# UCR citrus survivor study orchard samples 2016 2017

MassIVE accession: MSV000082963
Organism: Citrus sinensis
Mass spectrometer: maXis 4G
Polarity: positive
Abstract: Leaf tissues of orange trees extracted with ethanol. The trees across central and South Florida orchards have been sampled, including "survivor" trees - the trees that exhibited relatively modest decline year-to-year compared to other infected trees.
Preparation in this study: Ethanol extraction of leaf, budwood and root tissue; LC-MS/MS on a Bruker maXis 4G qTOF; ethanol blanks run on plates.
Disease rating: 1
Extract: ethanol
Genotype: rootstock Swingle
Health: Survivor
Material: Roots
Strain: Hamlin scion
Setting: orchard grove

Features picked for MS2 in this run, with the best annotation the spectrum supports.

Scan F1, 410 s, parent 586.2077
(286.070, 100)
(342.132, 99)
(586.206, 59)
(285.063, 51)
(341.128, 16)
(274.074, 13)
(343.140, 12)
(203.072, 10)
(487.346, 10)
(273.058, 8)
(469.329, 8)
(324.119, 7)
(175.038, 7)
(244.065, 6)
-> Likely formula C33H31NO9 ([M+H]+, ion C33H32NO9+).

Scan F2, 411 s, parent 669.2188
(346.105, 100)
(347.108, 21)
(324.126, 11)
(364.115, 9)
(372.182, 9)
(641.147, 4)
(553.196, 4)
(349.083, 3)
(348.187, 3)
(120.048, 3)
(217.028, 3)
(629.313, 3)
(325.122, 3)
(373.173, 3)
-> Ion formula C38H34N2NaO8+; adduct and structure open.

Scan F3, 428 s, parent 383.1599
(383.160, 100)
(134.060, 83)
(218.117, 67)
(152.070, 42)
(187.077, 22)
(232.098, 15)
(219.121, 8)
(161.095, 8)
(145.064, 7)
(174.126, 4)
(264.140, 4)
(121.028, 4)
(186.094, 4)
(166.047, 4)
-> Likely formula C21H22N2O5 ([M+H]+, ion C21H23N2O5+).

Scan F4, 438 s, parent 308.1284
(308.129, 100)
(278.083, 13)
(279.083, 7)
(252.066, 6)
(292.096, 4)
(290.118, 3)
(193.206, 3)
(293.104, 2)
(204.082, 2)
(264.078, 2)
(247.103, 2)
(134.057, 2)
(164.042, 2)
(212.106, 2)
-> Ion formula C19H18NO3+; adduct and structure open.
Ranked candidates for C19H17NO3 [M+H]+: Noracronycine, Cn1c2ccccc2c(=O)c2c(O)cc3c(c21)C=CC(C)(C)O3, p=0.23 | Rutacridone, C=C(C)C1Cc2c(cc(O)c3c(=O)c4ccccc4n(C)c23)O1, p=0.15 | 6-methoxy-3,3-dimethyl-12H-pyrano[2,3-c]acridin-7-one, COc1cc2c(c3[nH]c4ccccc4c(=O)c13)C=CC(C)(C)O2, p=0.07 | C=C(C)C1Cc2c(cc3c(c2O)c(=O)c2ccccc2n3C)O1, p=0.05 | other, p=0.50

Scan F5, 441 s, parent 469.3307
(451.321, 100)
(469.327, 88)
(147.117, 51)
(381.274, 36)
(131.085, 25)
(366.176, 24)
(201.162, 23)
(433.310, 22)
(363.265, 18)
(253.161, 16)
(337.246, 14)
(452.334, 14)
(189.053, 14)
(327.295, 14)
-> Ion formula C30H45O4+; adduct and structure open.
